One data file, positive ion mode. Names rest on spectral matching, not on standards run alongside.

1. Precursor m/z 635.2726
140.070 [16] [C7H10NO2+] 148.075 [15] [C9H10NO+] 227.117 [11] [C14H15N2O+]
269.129 [7] 281.080 [10] 287.139 [27]
305.149 [84] [C16H21N2O4+] 306.152 [15] 327.139 [9]
408.197 [7] 450.202 [22] 451.209 [12]
591.284 [100] [C32H39N4O7+ loss of CO2] 592.290 [27] 593.299 [8]
617.263 [9] [C33H37N4O8+ loss of H2O] 632.340 [7] 635.279 [37]
Annotation: Ion C33H39N4O9+, likely [M+H]+ of C33H38N4O9; structure open. Elutes at 217 s.

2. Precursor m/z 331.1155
121.064 [11] [C8H9O+] 145.060 [16] 151.038 [11] [C8H7O3+]
219.080 [12] [C16H11O+] 221.095 [14] [C16H13O+] 231.078 [34] [C17H11O+]
249.088 [28] [C17H13O2+ loss of CH6O4] 259.075 [12] [C18H11O2+ loss of H8O4] 265.099 [11]
267.102 [12] [C17H15O3+ loss of CH2O2 + H2O] 277.086 [69] [C18H13O3+ loss of 3 H2O] 295.095 [100] [C18H15O4+ loss of 2 H2O]
296.102 [20] 313.070 [11] 313.104 [59] [C18H17O5+ loss of H2O]
314.102 [11] 315.114 [12] 315.191 [21]
Annotation: Ion C18H19O6+, likely [M+H]+ of C18H18O6; structure open. Elutes at 231 s.

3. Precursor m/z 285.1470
107.049 [100] [C7H7O+] 109.105 [8] 121.067 [11]
133.063 [31] [C9H9O+] 134.074 [7] 143.096 [13]
145.065 [7] [C10H9O+] 147.082 [16] 159.079 [7] [C11H11O+]
167.037 [7] 173.101 [7] 179.085 [6] [C14H11+]
197.184 [6] 222.185 [6] 228.098 [7]
249.121 [8] 267.136 [67] [C18H19O2+ loss of H2O] 268.137 [14]
Annotation: Ion C18H21O3+, likely [M+H]+ of C18H20O3; structure open. Elutes at 237 s.
Candidates, with the chance of each: Enterodiol, OCC(Cc1cccc(O)c1)C(CO)Cc1cccc(O)c1 as [M+H-H2O]+ (17%); Oc1cccc(CC2COCC2Cc2cccc(O)c2)c1 as [M+H]+ (5%); not listed (78%)

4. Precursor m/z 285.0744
107.050 [2] [C7H7O+] 118.046 [1] 123.047 [2]
141.064 [1] 167.033 [1] [C8H7O4+] 172.070 [1]
196.050 [1] 197.059 [2] [C13H9O2+ loss of C3H4O3] 214.062 [1]
224.823 [1] 225.053 [3] [C14H9O3+ loss of C2H4O2] 229.084 [3] [C14H13O3+ loss of C2O2]
241.061 [1] 242.056 [7] 270.050 [10]
271.051 [1] 278.696 [1] 285.074 [100] [C16H13O5+ (precursor)]
Annotation: Ion C16H13O5+, likely [M+H]+ of C16H12O5; structure open. Elutes at 242 s.
Candidates for C16H12O5 [M+H]+, with the chance of each: Prunetin, COc1cc(O)c2c(=O)c(-c3ccc(O)cc3)coc2c1 (14%); Glycitein, COc1cc2c(=O)c(-c3ccc(O)cc3)coc2cc1O (9%); not listed (77%)

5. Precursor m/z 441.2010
117.033 [5] [C8H5O+] 145.028 [24] [C9H5O2+] 177.054 [100] [C10H9O3+ feruloyl acylium]
178.058 [9] 265.153 [28] [C14H21N2O3+ (piece *NCCCCNC(=O)C=Cc1ccc(O)c(OC)c1)] 266.157 [4]
441.200 [37] [C24H29N2O6+ (precursor)]
Annotation: [M+H]+ of Diferuloyl putrescine (C24H28N2O6); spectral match. COc1cc(C=CC(=O)NCCCCNC(=O)C=Cc2ccc(O)c(OC)c2)ccc1O Regioisomers cannot be ruled out by MS2. Elutes at 245 s.

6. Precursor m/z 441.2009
145.027 [22] [C9H5O2+] 177.053 [100] [C10H9O3+ feruloyl acylium] 178.055 [11]
265.152 [34] [C14H21N2O3+ (piece *NCCCCNC(=O)C=Cc1ccc(O)c(OC)c1)] 266.158 [5] 291.132 [6]
441.201 [63] [C24H29N2O6+ (precursor)]
Annotation: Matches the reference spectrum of Diferuloyl putrescine. Formula C24H28N2O6, ion [M+H]+, structure COc1cc(C=CC(=O)NCCCCNC(=O)C=Cc2ccc(O)c(OC)c2)ccc1O. Elutes at 247 s.

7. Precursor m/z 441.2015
145.028 [24] [C9H5O2+] 177.053 [100] [C10H9O3+ feruloyl acylium] 178.057 [12]
265.152 [50] [C14H21N2O3+ (piece *NCCCCNC(=O)C=Cc1ccc(O)c(OC)c1)] 266.155 [7] 291.134 [7]
441.203 [76] [C24H29N2O6+ (precursor)]
Annotation: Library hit: Diferuloyl putrescine; C24H28N2O6; [M+H]+; COc1cc(C=CC(=O)NCCCCNC(=O)C=Cc2ccc(O)c(OC)c2)ccc1O. Elutes at 248 s.

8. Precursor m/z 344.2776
82.066 [20] 93.070 [11] [C7H9+] 94.071 [10]
95.051 [10] 115.049 [12] 181.152 [10]
183.109 [11] 193.157 [17] 201.109 [9]
290.247 [23] [C19H32NO+ loss of 3 H2O] 308.258 [100] [C19H34NO2+ loss of 2 H2O] 309.261 [18]
313.073 [10] 326.175 [11] 326.268 [63] [C19H36NO3+ loss of H2O]
327.274 [22] 333.130 [12] 344.281 [16] [C19H38NO4+ (precursor)]
Annotation: Composition C19H38NO4+; not identified further. Elutes at 255 s.

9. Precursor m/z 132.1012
86.097 [100] [C5H12N+ loss of CH2O2] 88.026 [8] 93.019 [8]
96.085 [7] 121.966 [6] 122.020 [5]
126.997 [4] 132.100 [65] [C6H14NO2+ (precursor)]
Annotation: Ion C6H14NO2+, likely [M+H]+ of C6H13NO2; structure open. Elutes at 256 s.
Candidates for C6H13NO2 [M+H]+, with the chance of each: Leucine, CC(C)CC(N)C(=O)O (24%); Isoleucine, CCC(C)C(N)C(=O)O (8%); Norleucine, CCCCC(N)C(=O)O (3%); not listed (65%)

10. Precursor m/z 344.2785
82.066 [26] [C5H8N+] 124.076 [12] [C7H10NO+] 144.089 [14]
145.101 [13] [C11H13+] 149.095 [16] [C10H13O+] 157.099 [20]
161.131 [17] [C12H17+] 171.111 [16] 189.165 [20]
272.239 [14] 273.222 [18] [C19H29O+ loss of H9NO3] 278.244 [19]
290.247 [15] [C19H32NO+ loss of 3 H2O] 291.254 [15] 308.258 [100] [C19H34NO2+ loss of 2 H2O]
309.262 [48] 326.264 [72] [C19H36NO3+ loss of H2O] 344.274 [25] [C19H38NO4+ (precursor)]
Annotation: Best ion formula, uncertain: C19H38NO4+. Elutes at 257 s.

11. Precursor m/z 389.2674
121.097 [10] 145.099 [10] 157.097 [12]
159.117 [11] [C12H15+] 169.101 [13] [C13H13+] 173.130 [10]
181.100 [11] [C14H13+] 183.119 [12] 223.151 [9]
335.233 [30] [C24H31O+ loss of 3 H2O] 353.246 [86] [C24H33O2+ loss of 2 H2O] 354.244 [24]
371.257 [98] [C24H35O3+ loss of H2O] 372.258 [40] 373.210 [9]
387.169 [10] 387.254 [13] 389.269 [100] [C24H37O4+ (precursor)]
Annotation: Composition C24H37O4+; not identified further. Elutes at 263 s.
Candidates, with the chance of each: 3beta-Hydroxy-11-oxo-5beta-chol-8-en-24-oic Acid, CC(CCC(=O)O)C1CCC2C3=C(C(=O)CC21C)C1(C)CCC(O)CC1CC3 as [M+H]+ (4%); 3,12-Diketocholanic acid, CC(CCC(=O)O)C1CCC2C3CCC4CC(=O)CCC4(C)C3CC(=O)C12C as [M+H]+ (4%); 3beta,7alpha,12alpha-Trihydroxychol-5-en-24-oic Acid, CC(CCC(=O)O)C1CCC2C3C(O)C=C4CC(O)CCC4(C)C3CC(O)C12C as [M+H-H2O]+ (3%); not listed (89%)

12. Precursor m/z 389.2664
119.084 [7] [C9H11+] 157.099 [7] 183.116 [6] [C14H15+]
195.114 [6] [C15H15+] 197.133 [10] [C15H17+] 253.189 [6]
311.205 [6] 317.221 [7] 335.235 [20] [C24H31O+ loss of 3 H2O]
353.198 [6] 353.245 [88] [C24H33O2+ loss of 2 H2O] 354.247 [11]
369.235 [6] 371.256 [100] [C24H35O3+ loss of H2O] 372.262 [21]
387.175 [12] 387.263 [7] 389.264 [60] [C24H37O4+ (precursor)]
Annotation: Composition C24H37O4+; not identified further. Class: Steroids and steroid derivatives. Elutes at 264 s.

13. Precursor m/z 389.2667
119.084 [19] [C9H11+] 147.117 [15] [C11H15+] 157.098 [11]
159.112 [14] 169.088 [12] 211.145 [16] [C16H19+]
315.200 [15] 335.228 [34] 353.247 [85] [C24H33O2+ loss of 2 H2O]
354.250 [15] 355.253 [13] 358.715 [12]
369.247 [13] 371.255 [100] [C24H35O3+ loss of H2O] 372.262 [52]
387.178 [15] 387.259 [32] 389.267 [92] [C24H37O4+ (precursor)]
Annotation: Composition C24H37O4+; not identified further. Elutes at 266 s.
Candidates, with the chance of each: 3,12-Diketocholanic acid, CC(CCC(=O)O)C1CCC2C3CCC4CC(=O)CCC4(C)C3CC(=O)C12C as [M+H]+ (7%); CC(CCC(=O)O)C1CCC2C3C(O)C(O)C4CC(O)CCC4(C)C3CC(O)C12C as [M+H-2H2O]+ (6%); 3beta,7alpha,12alpha-Trihydroxychol-5-en-24-oic Acid, CC(CCC(=O)O)C1CCC2C3C(O)C=C4CC(O)CCC4(C)C3CC(O)C12C as [M+H-H2O]+ (4%); not listed (83%)

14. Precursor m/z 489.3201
133.102 [33] [C10H13+] 145.102 [39] 159.116 [50] [C12H15+]
161.130 [38] 171.114 [30] 173.133 [40] [C13H17+]
175.147 [49] [C13H19+] 185.129 [31] 215.141 [31] [C15H19O+]
223.133 [29] [C13H19O3+] 407.291 [30] [C28H39O2+ loss of CH6O4] 425.308 [47]
426.304 [27] 443.319 [71] 453.297 [100] [C29H41O4+ loss of 2 H2O]
454.303 [32] 471.312 [74] [C29H43O5+ loss of H2O] 489.322 [78] [C29H45O6+ (precursor)]
Annotation: Composition C29H45O6+; not identified further. Elutes at 282 s.
Candidates for C29H44O6 [M+H]+, with the chance of each: CC1(C)CCC2(C(=O)O)CCC3=C(CCC4C3(C)CCC3C4(C)CC(O)C(O)C3(C)C(=O)O)C2C1 (12%); not listed (88%)

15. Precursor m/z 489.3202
133.101 [19] [C10H13+] 145.101 [28] [C11H13+] 159.115 [39] [C12H15+]
161.132 [35] [C12H17+] 173.131 [23] [C13H17+] 223.131 [19] [C13H19O3+]
229.158 [18] [C16H21O+] 407.292 [27] [C28H39O2+ loss of CH6O4] 425.304 [31] [C28H41O3+ loss of CH2O2 + H2O]
435.288 [36] [C29H39O3+ loss of 3 H2O] 443.314 [44] [C28H43O4+ loss of CH2O2] 453.297 [100] [C29H41O4+ loss of 2 H2O]
454.302 [24] 469.330 [36] 471.308 [76] [C29H43O5+ loss of H2O]
472.312 [32] 487.351 [18] 489.321 [51] [C29H45O6+ (precursor)]
Annotation: Composition C29H45O6+; not identified further. Elutes at 283 s.

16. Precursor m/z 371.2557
95.088 [5] 145.102 [6] [C11H13+] 155.082 [5]
159.113 [4] 161.101 [3] 181.120 [3] [C11H17O2+]
183.113 [3] 191.142 [4] [C13H19O+] 197.131 [5] [C15H17+]
255.172 [3] [C18H23O+] 261.184 [5] [C17H25O2+] 271.202 [4] [C19H27O+]
335.233 [5] [C24H31O+ loss of 2 H2O] 351.225 [3] 353.247 [28] [C24H33O2+ loss of H2O]
354.243 [7] 356.260 [5] 371.256 [100] [C24H35O3+ (precursor)]
Annotation: Composition C24H35O3+; not identified further. Elutes at 287 s.

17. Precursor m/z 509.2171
188.149 [4] 411.250 [100] [C24H36NaO4+ loss of H2O4S] 412.215 [4]
412.254 [17] 413.263 [5] [C24H38NaO4+ loss of O4S] 429.258 [57] [C24H38NaO5+ loss of SO3]
430.259 [11] 464.324 [4] 470.326 [4]
506.316 [4] 507.268 [7] 507.329 [7]
509.220 [8] [C24H38NaO8S+ (precursor)]
Annotation: Ion C24H38NaO8S+, likely [M+Na]+ of C24H38O8S; structure open. Class: Steroids and steroid derivatives. Elutes at 288 s.
Candidates for C24H38O8S [M+Na]+, with the chance of each: CC(CCC(=O)O)C1CCC2C3C(O)CC4CC(OS(=O)(=O)O)CCC4(C)C3CC(=O)C12C (in silico) (13%); CC(CCC(=O)O)C1CCC2C3C(OS(=O)(=O)O)CC4CC(=O)CCC4(C)C3CC(O)C12C (13%); CC(CCC(=O)O)C1CCC2C3C(=O)CC4CC(O)CCC4(C)C3CC(OS(=O)(=O)O)C12C (in silico) (3%); not listed (71%)

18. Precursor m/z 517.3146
119.086 [22] [C9H11+] 135.116 [18] [C10H15+] 147.114 [20]
157.099 [19] 175.146 [45] [C13H19+] 193.159 [20] [C13H21O+]
221.152 [100] [C14H21O2+] 419.292 [19] [C29H39O2+ loss of CH6O5] 437.307 [19] [C29H41O3+ loss of CH4O4]
455.317 [28] [C29H43O4+ loss of CH2O3] 462.270 [29] 467.323 [19]
481.293 [19] [C30H41O5+ loss of 2 H2O] 483.301 [18] 485.332 [23]
499.302 [34] [C30H43O6+ loss of H2O] 503.331 [25] 517.317 [27] [C30H45O7+ (precursor)]
Annotation: Composition C30H45O7+; not identified further. Elutes at 291 s.

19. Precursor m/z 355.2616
107.088 [5] 133.101 [7] [C10H13+] 145.101 [6] [C11H13+]
147.116 [5] [C11H15+] 157.099 [5] [C12H13+] 159.116 [6] [C12H15+]
161.134 [4] 169.099 [3] [C13H13+] 185.134 [3]
199.149 [3] [C15H19+] 213.164 [7] [C16H21+] 215.177 [4] [C16H23+]
227.177 [8] [C17H23+] 254.199 [4] 259.173 [3]
321.180 [4] 353.244 [4] 355.260 [100] [C24H35O2+ (precursor)]
Annotation: Composition C24H35O2+; not identified further. Elutes at 292 s.

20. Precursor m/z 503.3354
133.100 [13] [C10H13+] 145.100 [13] [C11H13+] 149.132 [38] [C11H17+]
159.115 [26] [C12H15+] 187.146 [31] [C14H19+] 189.162 [33] [C14H21+]
207.173 [64] [C14H23O+] 208.174 [16] 219.137 [15] [C14H19O2+]
261.149 [15] [C16H21O3+] 355.260 [39] [C24H35O2+] 373.270 [31] [C24H37O3+]
421.308 [20] [C29H41O2+ loss of CH6O4] 427.283 [32] [C27H39O4+ loss of C3H8O2] 467.317 [100] [C30H43O4+ loss of 2 H2O]
468.316 [29] 485.326 [44] [C30H45O5+ loss of H2O] 503.342 [29]
Annotation: Composition C30H47O6+; not identified further. Elutes at 292 s.

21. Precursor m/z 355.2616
81.072 [3] 119.084 [6] [C9H11+] 131.084 [5] [C10H11+]
133.102 [4] [C10H13+] 159.117 [6] [C12H15+] 171.119 [3]
181.124 [4] 201.161 [4] [C15H21+] 207.137 [3] [C13H19O2+]
211.145 [4] [C16H19+] 213.162 [12] [C16H21+] 227.180 [7] [C17H23+]
229.154 [3] 241.193 [5] [C18H25+] 245.150 [4] [C16H21O2+]
261.184 [3] [C17H25O2+ loss of C7H10] 321.178 [3] 355.261 [100] [C24H35O2+ (precursor)]
Annotation: Composition C24H35O2+; not identified further. Elutes at 293 s.

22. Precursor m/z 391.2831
119.086 [8] [C9H11+] 121.100 [8] [C9H13+] 145.101 [9] [C11H13+]
159.113 [8] 161.133 [9] [C12H17+] 173.130 [7] [C13H17+]
187.145 [10] [C14H19+] 199.147 [8] [C15H19+] 211.146 [7] [C16H19+]
213.164 [7] [C16H21+] 337.251 [15] [C24H33O+ loss of 3 H2O] 355.262 [100] [C24H35O2+ loss of 2 H2O]
356.265 [27] 371.255 [10] 373.270 [49] [C24H37O3+ loss of H2O]
374.275 [13] 389.263 [13] 391.280 [30] [C24H39O4+ (precursor)]
Annotation: Composition C24H39O4+; not identified further. Class: Steroids and steroid derivatives. Elutes at 295 s.

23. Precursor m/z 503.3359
145.102 [28] [C11H13+] 149.133 [54] [C11H17+] 159.117 [46] [C12H15+]
161.130 [22] [C12H17+] 187.145 [57] [C14H19+] 189.165 [26]
207.172 [38] [C14H23O+] 213.162 [32] [C16H21+] 355.260 [100] [C24H35O2+]
356.266 [24] 373.271 [94] [C24H37O3+] 408.310 [25]
427.281 [38] [C27H39O4+ loss of C3H8O2] 449.302 [33] [C30H41O3+ loss of 3 H2O] 467.315 [73] [C30H43O4+ loss of 2 H2O]
468.318 [36] 485.319 [47] [C30H45O5+ loss of H2O] 503.329 [26] [C30H47O6+ (precursor)]
Annotation: Composition C30H47O6+; not identified further. Elutes at 295 s.

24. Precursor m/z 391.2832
107.082 [7] 147.116 [14] [C11H15+] 159.117 [9] [C12H15+]
185.129 [11] 211.147 [8] [C16H19+] 213.161 [14] [C16H21+]
245.155 [8] [C16H21O2+] 309.255 [10] [C23H33+ loss of CH6O4] 337.252 [17] [C24H33O+ loss of 3 H2O]
338.247 [8] 353.248 [9] 355.261 [100] [C24H35O2+ loss of 2 H2O]
356.266 [23] 371.262 [8] 373.272 [38] [C24H37O3+ loss of H2O]
374.271 [16] 389.263 [11] 391.281 [18] [C24H39O4+ (precursor)]
Annotation: Composition C24H39O4+; not identified further. Elutes at 296 s.

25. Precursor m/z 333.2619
81.072 [8] 95.086 [17] [C7H11+] 109.100 [9] [C8H13+]
121.101 [6] [C9H13+] 123.118 [14] [C9H15+] 125.097 [6]
147.116 [5] [C11H15+] 173.124 [7] 205.154 [6]
261.216 [11] 262.225 [6] 265.140 [6]
279.232 [97] [C18H31O2+ loss of 3 H2O] 280.233 [26] 297.241 [100] [C18H33O3+ loss of 2 H2O]
298.245 [26] 331.193 [7] 333.262 [6] [C18H37O5+ (precursor)]
Annotation: Ion C18H37O5+, likely [M+H]+ of C18H36O5; structure open. Elutes at 296 s.

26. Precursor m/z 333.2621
81.071 [13] 93.070 [7] [C7H9+] 95.085 [9] [C7H11+]
109.105 [6] 123.119 [6] 151.111 [5] [C10H15O+]
165.125 [4] 223.167 [5] 243.214 [9]
261.219 [14] [C18H29O+ loss of H8O4] 262.223 [6] 279.231 [100] [C18H31O2+ loss of 3 H2O]
280.234 [19] 281.234 [6] 297.239 [51] [C18H33O3+ loss of 2 H2O]
298.245 [14] 315.253 [5] [C18H35O4+ loss of H2O] 333.259 [4] [C18H37O5+ (precursor)]
Annotation: Ion C18H37O5+, likely [M+H]+ of C18H36O5; structure open. Elutes at 298 s.

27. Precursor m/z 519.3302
131.082 [11] 197.134 [9] 213.164 [9] [C16H21+]
233.149 [16] 265.190 [10] 310.179 [11]
454.300 [10] 465.297 [12] [C30H41O4+ loss of 3 H2O] 471.306 [8] [C29H43O5+ loss of CH4O2]
483.308 [32] [C30H43O5+ loss of 2 H2O] 484.314 [10] 499.294 [10]
501.321 [100] [C30H45O6+ loss of H2O] 502.318 [12] 503.327 [14]
517.285 [13] 517.325 [28] 519.328 [44] [C30H47O7+ (precursor)]
Annotation: Composition C30H47O7+; not identified further. Elutes at 300 s.
Candidates for C30H46O7 [M+H]+, with the chance of each: CC1(C)CCC2(C(=O)O)CCC3(C)C(=CC(=O)C4C5(C)CC(O)C(O)C(C)(CO)C5CCC43C)C2C1O (14%); Ganoderic Acid C2, CC(CC(=O)CC(C)C1CC(O)C2(C)C3=C(C(=O)CC12C)C1(C)CCC(O)C(C)(C)C1CC3O)C(=O)O (12%); not listed (74%)

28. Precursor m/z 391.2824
119.084 [9] [C9H11+] 133.101 [17] [C10H13+] 135.117 [8] [C10H15+]
145.104 [9] 147.118 [16] 159.115 [10] [C12H15+]
199.146 [10] [C15H19+] 213.163 [10] [C16H21+] 245.154 [12] [C16H21O2+]
273.183 [9] [C18H25O2+] 337.248 [23] [C24H33O+ loss of 3 H2O] 355.261 [100] [C24H35O2+ loss of 2 H2O]
356.264 [18] 371.258 [18] 372.260 [9]
373.274 [77] [C24H37O3+ loss of H2O] 374.280 [23] 391.285 [32] [C24H39O4+ (precursor)]
Annotation: Composition C24H39O4+; not identified further. Elutes at 301 s.

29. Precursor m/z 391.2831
133.101 [5] [C10H13+] 135.117 [6] [C10H15+] 147.115 [5] [C11H15+]
159.116 [13] [C12H15+] 161.131 [6] [C12H17+] 173.132 [6] [C13H17+]
199.147 [6] [C15H19+] 207.138 [6] [C13H19O2+] 213.161 [5] [C16H21+]
292.130 [7] 319.239 [5] [C24H31+ loss of H8O4] 337.252 [16] [C24H33O+ loss of 3 H2O]
338.255 [5] 355.261 [100] [C24H35O2+ loss of 2 H2O] 356.266 [22]
373.272 [80] [C24H37O3+ loss of H2O] 374.274 [19] 391.282 [6] [C24H39O4+ (precursor)]
Annotation: Composition C24H39O4+; not identified further. Elutes at 310 s.

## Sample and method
Sample origin: Mus musculus
Acquired on: maXis
Study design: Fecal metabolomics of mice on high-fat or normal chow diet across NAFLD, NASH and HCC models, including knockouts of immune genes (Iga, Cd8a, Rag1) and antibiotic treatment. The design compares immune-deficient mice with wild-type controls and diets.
Extract: ethanol-water (9:1)
Strain: C57Bl/6
Material: feces
Treatment: normal chow diet
Antibiotics: none
Method: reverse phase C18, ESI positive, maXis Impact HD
Time: 2 months
Data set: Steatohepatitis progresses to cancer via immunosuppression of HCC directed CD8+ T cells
